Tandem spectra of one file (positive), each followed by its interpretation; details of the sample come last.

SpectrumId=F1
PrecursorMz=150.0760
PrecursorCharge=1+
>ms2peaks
55.9346 (6%)
56.0497 (17%) [C3H6N+ (loss of C2H6O4)]
57.0337 (4%) [C3H5O+ (loss of C2H7NO3)]
72.9372 (5%)
86.0601 (36%) [C4H8NO+ (loss of CH2O2 + H2O)]
90.9479 (9%)
104.0706 (57%) [C4H10NO2+ (loss of CH2O2)]
105.9348 (8%)
114.0550 (4%) [C5H8NO2+ (loss of 2 H2O)]
117.9458 (7%)
122.0318 (4%)
122.0682 (8%)
122.0812 (29%) [C4H12NO3+ (loss of CO)]
123.9456 (11%)
131.9743 (4%)
132.0656 (100%) [C5H10NO3+ (loss of H2O)]
135.9563 (6%)
150.0762 (40%) [precursor]
$$$$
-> Ion C5H12NO4+, likely [M+H]+ of C5H11NO4; structure open. (p = 0.98). Eluted at 0.5 min.
Ranked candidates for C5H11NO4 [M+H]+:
  N-[1,3-dihydroxy-2-(hydroxymethyl)propan-2-yl]formamide, O=CNC(CO)(CO)CO, p=0.24
  N-(2,3,4-trihydroxybutyl)formamide, O=CNCC(O)C(O)CO, p=0.06
  something else, p=0.70

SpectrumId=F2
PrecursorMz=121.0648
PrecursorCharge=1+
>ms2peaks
53.0388 (5%) [C4H5+ (loss of C4H4O)]
77.0385 (1%)
79.0542 (2%) [C6H7+ (loss of C2H2O)]
84.9597 (2%)
91.0543 (16%) [C7H7+ (loss of CH2O)]
93.0699 (34%) [C7H9+ (loss of CO)]
95.0492 (20%) [C6H7O+ (loss of C2H2)]
97.0077 (1%)
103.0543 (16%) [C8H7+ (loss of H2O)]
104.9480 (1%)
105.0448 (6%)
105.0699 (2%)
106.9638 (1%)
111.0232 (1%)
121.0648 (100%) [precursor]
$$$$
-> Composition C8H9O+; not identified further. (p = 1.00). Eluted at 0.7 min.

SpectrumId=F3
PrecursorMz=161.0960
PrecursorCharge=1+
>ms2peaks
91.0543 (2%)
105.0700 (3%) [C8H9+ (loss of C3H4O)]
114.9482 (1%)
118.9545 (2%)
119.0856 (4%) [C9H11+ (loss of C2H2O)]
132.9586 (4%)
132.9787 (1%)
133.0648 (46%) [C9H9O+ (loss of C2H4)]
133.1012 (3%) [C10H13+ (loss of CO)]
143.0855 (2%) [C11H11+ (loss of H2O)]
146.9743 (5%)
146.9941 (2%)
161.0961 (100%) [precursor]
$$$$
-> Composition C11H13O+; not identified further. (p = 1.00). Eluted at 0.7 min.

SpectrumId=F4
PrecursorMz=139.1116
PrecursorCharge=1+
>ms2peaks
55.0543 (6%) [C4H7+ (loss of C5H8O)]
57.0336 (6%) [C3H5O+ (loss of C6H10)]
69.0334 (22%) [C4H5O+ (loss of C5H10)]
69.0699 (18%) [C5H9+ (loss of C4H6O)]
79.0542 (9%) [C6H7+ (loss of C3H8O)]
81.0698 (11%) [C6H9+ (loss of C3H6O)]
83.0491 (31%) [C5H7O+ (loss of C4H8)]
93.0700 (28%) [C7H9+ (loss of C2H6O)]
95.0490 (7%) [C6H7O+ (loss of C3H8)]
95.0856 (10%) [C7H11+ (loss of C2H4O)]
97.0649 (40%) [C6H9O+ (loss of C3H6)]
111.0231 (8%)
111.0806 (11%) [C7H11O+ (loss of C2H4)]
121.0647 (8%)
121.0760 (8%)
121.1012 (21%) [C9H13+ (loss of H2O)]
125.0706 (7%)
139.1117 (100%) [precursor]
$$$$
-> Composition C9H15O+; not identified further. (p = 0.99). Eluted at 0.8 min.

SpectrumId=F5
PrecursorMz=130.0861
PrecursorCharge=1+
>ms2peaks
56.0497 (5%) [C3H6N+ (loss of C3H6O2)]
57.0700 (5%) [C4H9+ (loss of C2H3NO2)]
58.0653 (4%) [C3H8N+ (loss of C3H4O2)]
69.0697 (3%) [C5H9+ (loss of CH3NO2)]
71.0491 (3%) [C4H7O+ (loss of C2H5NO)]
73.0381 (3%)
74.0964 (3%) [C4H12N+ (loss of C2O2)]
84.0444 (7%) [C4H6NO+ (loss of C2H6O)]
84.0806 (3%) [C5H10N+ (loss of CH2O2)]
85.0648 (2%) [C5H9O+ (loss of CH3NO)]
88.0756 (11%) [C4H10NO+ (loss of C2H2O)]
98.0600 (8%) [C5H8NO+ (loss of CH4O)]
102.0913 (10%) [C5H12NO+ (loss of CO)]
112.0758 (4%) [C6H10NO+ (loss of H2O)]
130.0862 (100%) [precursor]
$$$$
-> Composition C6H12NO2+; not identified further. (p = 1.00). Eluted at 0.9 min.

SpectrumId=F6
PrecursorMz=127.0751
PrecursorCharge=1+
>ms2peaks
55.0544 (6%) [C4H7+ (loss of C3H4O2)]
57.0337 (14%) [C3H5O+ (loss of C4H6O)]
57.0700 (28%) [C4H9+ (loss of C3H2O2)]
67.0542 (14%) [C5H7+ (loss of C2H4O2)]
71.0491 (27%) [C4H7O+ (loss of C3H4O)]
81.0699 (100%) [C6H9+ (loss of CH2O2)]
85.0282 (15%) [C4H5O2+ (loss of C3H6)]
85.0647 (25%) [C5H9O+ (loss of C2H2O)]
99.0805 (18%) [C6H11O+ (loss of CO)]
109.0284 (16%)
109.0647 (37%) [C7H9O+ (loss of H2O)]
109.1010 (16%)
113.0191 (15%)
127.0754 (59%) [precursor]
$$$$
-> Composition C7H11O2+; not identified further. (p = 1.00). Eluted at 0.9 min.

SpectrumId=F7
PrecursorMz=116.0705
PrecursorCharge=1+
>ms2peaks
55.0544 (4%) [C4H7+ (loss of CH3NO2)]
56.0496 (58%) [C3H6N+ (loss of C2H4O2)]
57.0700 (3%)
60.0446 (5%) [C2H6NO+ (loss of C3H4O)]
70.0652 (15%) [C4H8N+ (loss of CH2O2)]
70.0732 (4%)
71.0492 (23%) [C4H7O+ (loss of CH3NO)]
71.0855 (4%)
72.0445 (3%)
72.0808 (7%) [C4H10N+ (loss of CO2)]
74.0600 (9%) [C3H8NO+ (loss of C2H2O)]
74.0964 (27%)
84.0444 (100%) [C4H6NO+ (loss of CH4O)]
86.0601 (5%) [C4H8NO+ (loss of CH2O)]
88.0757 (82%) [C4H10NO+ (loss of CO)]
98.0600 (8%) [C5H8NO+ (loss of H2O)]
99.0440 (15%) [C5H7O2+ (loss of NH3)]
116.0706 (78%) [precursor]
$$$$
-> Composition C5H10NO2+; not identified further. (p = 1.00). Eluted at 0.9 min.

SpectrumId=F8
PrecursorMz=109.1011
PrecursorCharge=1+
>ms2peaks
55.0544 (6%) [C4H7+ (loss of C4H6)]
67.0543 (82%) [C5H7+ (loss of C3H6)]
69.0699 (3%)
72.9371 (4%)
79.0542 (7%) [C6H7+ (loss of C2H6)]
81.0699 (31%) [C6H9+ (loss of C2H4)]
90.9478 (3%)
91.0543 (3%)
94.0414 (9%)
107.0856 (4%)
109.1012 (100%) [precursor]
$$$$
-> Composition C8H13+; not identified further. (p = 1.00). Eluted at 0.9 min.

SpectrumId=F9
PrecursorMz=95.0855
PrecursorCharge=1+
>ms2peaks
53.0389 (7%) [C4H5+ (loss of C3H6)]
55.0544 (13%) [C4H7+ (loss of C3H4)]
65.0387 (3%) [C5H5+ (loss of C2H6)]
67.0543 (59%) [C5H7+ (loss of C2H4)]
77.0386 (2%)
93.0700 (11%)
95.0856 (100%) [precursor]
$$$$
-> Composition C7H11+; not identified further. (p = 1.00). Eluted at 0.9 min.
Ranked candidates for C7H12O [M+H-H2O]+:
  2E,4Z-Heptadien-1-ol, CCC=CC=CCO, p=0.11
  something else, p=0.89

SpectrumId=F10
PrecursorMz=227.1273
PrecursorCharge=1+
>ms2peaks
57.0700 (5%) [C4H9+]
69.0699 (6%) [C5H9+]
71.0491 (4%) [C4H7O+]
81.0700 (4%) [C6H9+]
85.0648 (4%)
89.0597 (31%) [C4H9O2+]
91.0542 (7%) [C7H7+]
93.0699 (22%) [C7H9+]
95.0853 (4%) [C7H11+]
109.1012 (5%) [C8H13+]
121.0648 (100%) [C8H9O+]
121.1012 (3%)
133.0859 (5%) [C6H13O3+ (loss of C6H6O)]
135.1169 (6%) [C10H15+ (loss of C2H4O4)]
139.0751 (4%)
149.1323 (5%) [C11H17+ (loss of CH2O4)]
165.0911 (14%) [C10H13O2+ (loss of C2H6O2)]
227.1259 (5%) [precursor]
$$$$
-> Ion formula probably C12H19O4+. (p = 0.82). Eluted at 0.9 min.

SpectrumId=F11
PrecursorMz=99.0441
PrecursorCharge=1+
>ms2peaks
55.0543 (4%) [C4H7+ (loss of CO2)]
57.0337 (19%) [C3H5O+ (loss of C2H2O)]
58.0653 (16%)
71.0492 (100%) [C4H7O+ (loss of CO)]
79.0541 (5%)
81.0335 (8%) [C5H5O+ (loss of H2O)]
81.0699 (22%)
99.0441 (88%) [precursor]
$$$$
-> Composition C5H7O2+; not identified further. (p = 1.00). Eluted at 1.0 min.
Ranked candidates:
  Levulinic acid, CC(=O)CCC(=O)O as [M+H-H2O]+, p=0.30
  2-methylbut-2-enedial, CC(C=O)=CC=O as [M+H]+, p=0.05
  alpha-Angelica lactone, CC1=CCC(=O)O1 as [M+H]+, p=0.03
  something else, p=0.62

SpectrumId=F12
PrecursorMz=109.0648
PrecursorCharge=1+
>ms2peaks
55.0544 (5%) [C4H7+ (loss of C3H2O)]
67.0543 (100%) [C5H7+ (loss of C2H2O)]
72.9371 (5%)
79.0542 (7%) [C6H7+ (loss of CH2O)]
81.0699 (38%) [C6H9+ (loss of CO)]
90.9476 (3%)
91.0542 (5%) [C7H7+ (loss of H2O)]
94.0413 (9%)
107.0491 (4%)
107.0855 (3%)
109.0648 (68%) [precursor]
$$$$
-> Composition C7H9O+; not identified further. (p = 1.00). Eluted at 1.0 min.

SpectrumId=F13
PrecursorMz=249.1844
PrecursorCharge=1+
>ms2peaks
118.0776 (6%)
133.1012 (5%) [C10H13+]
150.0675 (16%) [C9H10O2+•]
160.1249 (4%)
161.0961 (100%) [C11H13O+ (loss of C5H12O)]
176.1194 (10%) [C12H16O+•]
193.1225 (4%)
231.1380 (3%)
231.1742 (20%) [C16H23O+ (loss of H2O)]
249.1845 (27%) [precursor]
$$$$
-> Ion formula probably C16H25O2+. (p = 0.86). Eluted at 1.1 min.

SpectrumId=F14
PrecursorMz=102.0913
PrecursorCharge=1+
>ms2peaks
56.0497 (4%) [C3H6N+ (loss of C2H6O)]
57.0336 (1%) [C3H5O+ (loss of C2H7N)]
57.0701 (4%) [C4H9+ (loss of CH3NO)]
58.0653 (8%) [C3H8N+ (loss of C2H4O)]
60.0446 (3%) [C2H6NO+ (loss of C3H6)]
72.0445 (1%)
72.0808 (1%) [C4H10N+ (loss of CH2O)]
74.0601 (16%) [C3H8NO+ (loss of C2H4)]
74.0964 (9%) [C4H12N+ (loss of CO)]
84.0444 (1%)
84.0808 (1%) [C5H10N+ (loss of H2O)]
85.0285 (5%)
85.0648 (1%) [C5H9O+ (loss of NH3)]
102.0914 (100%) [precursor]
$$$$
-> Composition C5H12NO+; not identified further. Likely class: Carboxylic acids and derivatives. (p = 1.00). Eluted at 1.2 min.

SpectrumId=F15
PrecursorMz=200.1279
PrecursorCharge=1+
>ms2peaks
74.0965 (34%)
89.0598 (74%) [C4H9O2+]
95.0491 (30%) [C6H7O+]
108.0897 (13%)
116.1378 (15%)
121.0649 (100%) [C8H9O+ (loss of C2H9NO2)]
122.1049 (15%)
129.9657 (12%)
144.9975 (19%)
165.0914 (25%) [C10H13O2+ (loss of H2O + NH3)]
169.9512 (13%)
172.0971 (32%) [C8H14NO3+ (loss of C2H4)]
183.1019 (38%) [C10H15O3+ (loss of NH3)]
186.0106 (15%)
186.0241 (70%)
200.1282 (95%) [precursor]
$$$$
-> Composition C10H18NO3+; not identified further. Likely class: Phenol ethers. (p = 0.99). Eluted at 1.3 min.

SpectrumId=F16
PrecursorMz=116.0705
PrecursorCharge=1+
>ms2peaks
56.0497 (51%) [C3H6N+ (loss of C2H4O2)]
60.0445 (8%) [C2H6NO+ (loss of C3H4O)]
70.0652 (20%) [C4H8N+ (loss of CH2O2)]
71.0492 (25%) [C4H7O+ (loss of CH3NO)]
71.0855 (7%)
72.0809 (8%) [C4H10N+ (loss of CO2)]
74.0600 (11%) [C3H8NO+ (loss of C2H2O)]
74.0964 (30%)
84.0444 (100%) [C4H6NO+ (loss of CH4O)]
86.0601 (3%)
88.0757 (72%) [C4H10NO+ (loss of CO)]
98.0600 (10%) [C5H8NO+ (loss of H2O)]
99.0441 (14%) [C5H7O2+ (loss of NH3)]
116.0706 (76%) [precursor]
$$$$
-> Composition C5H10NO2+; not identified further. (p = 1.00). Eluted at 1.3 min.

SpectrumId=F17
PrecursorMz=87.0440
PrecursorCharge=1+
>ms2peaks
55.0544 (1%)
58.9989 (1%)
59.0493 (3%) [C3H7O+ (loss of CO)]
69.0335 (2%) [C4H5O+ (loss of H2O)]
69.0700 (1%)
82.9079 (1%)
87.0441 (100%) [precursor]
$$$$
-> Ion C4H7O2+, likely [M+H]+ of C4H6O2; structure open. (p = 0.99). Eluted at 2.0 min.
Ranked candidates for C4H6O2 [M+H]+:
  CC(=O)C(C)=O, p=0.26
  gamma-Butyrolactone, O=C1CCCO1, p=0.05
  CC(O)=CC=O, p=0.05
  something else, p=0.64

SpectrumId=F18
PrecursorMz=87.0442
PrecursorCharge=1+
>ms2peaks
59.0493 (3%) [C3H7O+ (loss of CO)]
69.0336 (2%) [C4H5O+ (loss of H2O)]
69.0699 (1%)
87.0441 (100%) [precursor]
$$$$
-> Ion C4H7O2+, likely [M+H]+ of C4H6O2; structure open. (p = 0.97). Eluted at 2.4 min.
Ranked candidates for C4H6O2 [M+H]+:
  gamma-Butyrolactone, O=C1CCCO1, p=0.16
  CC(=O)C(C)=O, p=0.07
  Crotonic acid, CC=CC(=O)O, p=0.06
  something else, p=0.71

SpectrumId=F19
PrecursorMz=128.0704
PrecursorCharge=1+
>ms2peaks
55.0545 (1%) [C4H7+ (loss of C2H3NO2)]
60.0446 (2%) [C2H6NO+ (loss of C4H4O)]
69.0335 (13%) [C4H5O+ (loss of C2H5NO)]
71.0491 (5%) [C4H7O+ (loss of C2H3NO)]
72.0444 (2%) [C3H6NO+ (loss of C3H4O)]
82.0651 (9%) [C5H8N+ (loss of CH2O2)]
82.0730 (1%)
83.0856 (6%)
86.0963 (2%)
88.0941 (1%)
90.9476 (1%)
100.0757 (15%) [C5H10NO+ (loss of CO)]
109.0115 (1%)
110.0601 (6%) [C6H8NO+ (loss of H2O)]
113.9636 (3%)
116.9718 (1%)
128.0706 (100%) [precursor]
$$$$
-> Composition C6H10NO2+; not identified further. (p = 1.00). Eluted at 2.4 min.

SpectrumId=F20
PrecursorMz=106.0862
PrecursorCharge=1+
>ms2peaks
58.0654 (23%) [C3H8N+ (loss of CH4O2)]
71.0492 (83%) [C4H7O+ (loss of H2O + NH3)]
76.0392 (26%) [C2H6NO2+ (loss of C2H6)]
79.0544 (28%)
84.0390 (27%)
88.0757 (85%) [C4H10NO+ (loss of H2O)]
106.0864 (100%) [precursor]
$$$$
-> Ion C4H12NO2+, likely [M+H]+ of C4H11NO2; structure open. (p = 0.93). Eluted at 2.5 min.
Ranked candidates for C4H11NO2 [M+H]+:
  2-Amino-2-methyl-1,3-propanediol, CC(N)(CO)CO, p=0.45
  Threoninol, CC(O)C(N)CO, p=0.03
  something else, p=0.52

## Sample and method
Instrument: Q Exactive HF
This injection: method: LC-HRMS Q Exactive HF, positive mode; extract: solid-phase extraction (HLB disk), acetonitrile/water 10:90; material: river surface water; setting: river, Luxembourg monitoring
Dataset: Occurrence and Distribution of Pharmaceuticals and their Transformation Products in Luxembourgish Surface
